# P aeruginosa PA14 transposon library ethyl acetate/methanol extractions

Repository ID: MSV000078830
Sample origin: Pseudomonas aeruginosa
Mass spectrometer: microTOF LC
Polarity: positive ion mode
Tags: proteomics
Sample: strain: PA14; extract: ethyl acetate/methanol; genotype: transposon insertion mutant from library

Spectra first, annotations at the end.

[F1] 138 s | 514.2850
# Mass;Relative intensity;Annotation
155.084;37;C12H11+
169.136;14;
187.072;16;C7H11N2O4+
197.129;40;C10H17N2O2+
243.134;15;C11H19N2O4+
244.136;7;
254.151;13;C12H20N3O3+
256.132;17;
261.143;9;C11H21N2O5+
284.128;67;
285.131;14;
302.136;9;C12H20N3O6+
318.170;9;C18H24NO4+
355.198;8;
369.214;9;
383.191;12;C17H27N4O6+
415.219;100;C18H31N4O7+ loss of C5H9NO
416.224;15;
[F2] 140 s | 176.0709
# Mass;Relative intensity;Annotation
91.053;5;C7H7+ loss of C3H3NO2
120.047;13;
130.066;28;C9H8N+ loss of CH2O2
134.058;5;
158.060;9;C10H8NO+ loss of H2O
159.068;100;
160.069;10;
176.073;9;
[F3] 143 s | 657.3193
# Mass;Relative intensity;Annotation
185.148;8;
209.094;11;
244.129;16;
245.120;14;
274.160;9;
289.124;8;
314.168;11;
315.172;15;
336.158;15;
344.182;17;
345.180;9;
459.235;8;
556.265;18;
557.262;8;
595.326;17;C29H44N6NaO6+ loss of CH2O3
639.315;8;C30H44N6NaO8+ loss of H2O
641.536;9;
657.322;100;C30H46N6NaO9+ (precursor)
[F4] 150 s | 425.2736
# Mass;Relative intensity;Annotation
70.067;13;C4H8N+
86.094;16;
110.068;7;
116.066;17;
125.043;7;
155.159;11;
169.134;63;C9H17N2O+
170.140;18;
183.150;49;C10H19N2O+
197.131;53;C15H17+
206.045;7;C10H8NO4+
210.109;9;C6H16N3O5+
211.146;100;
212.150;15;
244.169;13;C16H22NO+
261.116;8;C9H17N4O5+
310.209;19;C16H28N3O3+
397.307;8;
[F5] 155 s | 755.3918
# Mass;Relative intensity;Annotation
195.077;11;C9H11N2O3+
203.072;6;
212.102;44;C9H14N3O3+
213.104;7;
229.154;100;
230.163;13;
264.145;5;
309.149;12;
316.152;9;
326.171;8;
343.195;15;
413.209;6;
423.219;9;
424.234;5;
440.251;73;
441.256;14;
510.229;5;
527.241;13;

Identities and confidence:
F1 (514.2850): C23H40N5O8+; most likely C23H39N5O8 as [M+H]+. No structure assigned.
F2 (176.0709): C10H10NO2+; most likely C10H9NO2 as [M+H]+. No structure assigned. Likely class: Quinolines and derivatives.
Ranked candidates for C10H9NO2 [M+H]+: 1-hydroxy-2-methylquinolin-4-one, Cc1cc(=O)c2ccccc2n1O (0.46); something else (0.54)
F3 (657.3193): Ion formula C30H46N6NaO9+; adduct and structure open. Another ion of the same compound would help confirm this.
F4 (425.2736): C21H37N4O5+; most likely C21H36N4O5 as [M+H]+. No structure assigned.
Ranked candidates for C21H36N4O5 [M+H]+: CC(C)CC(N)C(=O)N1CCCC1C(=O)NC(C(=O)N1CCCC1C(=O)O)C(C)C (in silico) (0.14); CCC(C)C(N)C(=O)N1CCCC1C(=O)NC(C(=O)N1CCCC1C(=O)O)C(C)C (in silico) (0.04); something else (0.82)
F5 (755.3918): C33H55N8O12+; most likely C33H54N8O12 as [M+H]+. No structure assigned.
